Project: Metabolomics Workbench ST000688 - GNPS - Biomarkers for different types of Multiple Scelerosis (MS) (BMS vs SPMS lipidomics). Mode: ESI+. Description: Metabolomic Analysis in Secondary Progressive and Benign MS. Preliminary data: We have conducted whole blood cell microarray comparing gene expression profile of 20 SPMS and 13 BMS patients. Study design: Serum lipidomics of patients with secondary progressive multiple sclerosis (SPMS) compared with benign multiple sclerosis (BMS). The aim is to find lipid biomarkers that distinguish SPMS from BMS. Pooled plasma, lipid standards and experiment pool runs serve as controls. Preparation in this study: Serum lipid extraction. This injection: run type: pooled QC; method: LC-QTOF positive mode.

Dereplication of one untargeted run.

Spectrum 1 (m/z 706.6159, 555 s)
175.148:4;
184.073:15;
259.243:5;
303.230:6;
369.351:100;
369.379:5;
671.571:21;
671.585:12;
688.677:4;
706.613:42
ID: [M+NH4]+ of CE 20:4;O, C47H76O3. (p = 0.95).
Peaks: m/z 706.613 precursor; m/z 671.571 C47H75O2+; m/z 369.351 C27H45+; m/z 303.230 C20H31O2+; m/z 259.243 C19H31+; m/z 175.148 C13H19+

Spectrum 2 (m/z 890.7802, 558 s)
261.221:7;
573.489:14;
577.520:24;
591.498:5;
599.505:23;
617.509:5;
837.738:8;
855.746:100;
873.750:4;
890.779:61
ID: C55H104NO7+; most likely C55H100O7 as [M+NH4]+. No structure assigned. Class: Glycerolipids. (p = 0.99).
Peaks: m/z 890.779 precursor; m/z 873.750 C55H101O7+; m/z 855.746 C55H99O6+; m/z 837.738 C55H97O5+; m/z 617.509 C39H69O5+; m/z 591.498 C37H67O5+; m/z 577.520 C37H69O4+; m/z 573.489 C37H65O4+; m/z 261.221 C18H29O+

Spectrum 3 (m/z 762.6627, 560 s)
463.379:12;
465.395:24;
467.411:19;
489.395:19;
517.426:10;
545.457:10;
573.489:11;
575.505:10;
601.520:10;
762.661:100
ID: triacylglycerol; TG 44:3; C47H84O6; [M+NH4]+. Only the total of carbons and double bonds is known.
Peaks: m/z 762.661 precursor; m/z 601.520 C39H69O4+; m/z 575.505 C37H67O4+; m/z 573.489 C37H65O4+; m/z 545.457 C35H61O4+; m/z 517.426 C33H57O4+; m/z 489.395 C31H53O4+; m/z 467.411 C29H55O4+; m/z 465.395 C29H53O4+; m/z 463.379 C29H51O4+

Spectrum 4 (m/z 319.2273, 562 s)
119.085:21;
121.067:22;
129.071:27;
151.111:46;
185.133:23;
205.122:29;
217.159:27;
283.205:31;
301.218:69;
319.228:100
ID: The ion is C20H31O3+. (p = 1.00).
Peaks: m/z 319.228 precursor; m/z 301.218 C20H29O2+; m/z 283.205 C20H27O+; m/z 217.159 C15H21O+; m/z 205.122 C13H17O2+; m/z 185.133 C14H17+; m/z 151.111 C10H15O+; m/z 129.071 C10H9+; m/z 119.085 C9H11+

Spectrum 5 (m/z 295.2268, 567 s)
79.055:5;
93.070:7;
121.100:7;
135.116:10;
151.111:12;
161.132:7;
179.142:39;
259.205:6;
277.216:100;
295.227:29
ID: The ion is C18H31O3+. (p = 1.00).
Peaks: m/z 295.227 precursor; m/z 277.216 C18H29O2+; m/z 259.205 C18H27O+; m/z 179.142 C12H19O+; m/z 161.132 C12H17+; m/z 151.111 C10H15O+; m/z 135.116 C10H15+; m/z 121.100 C9H13+; m/z 93.070 C7H9+; m/z 79.055 C6H7+
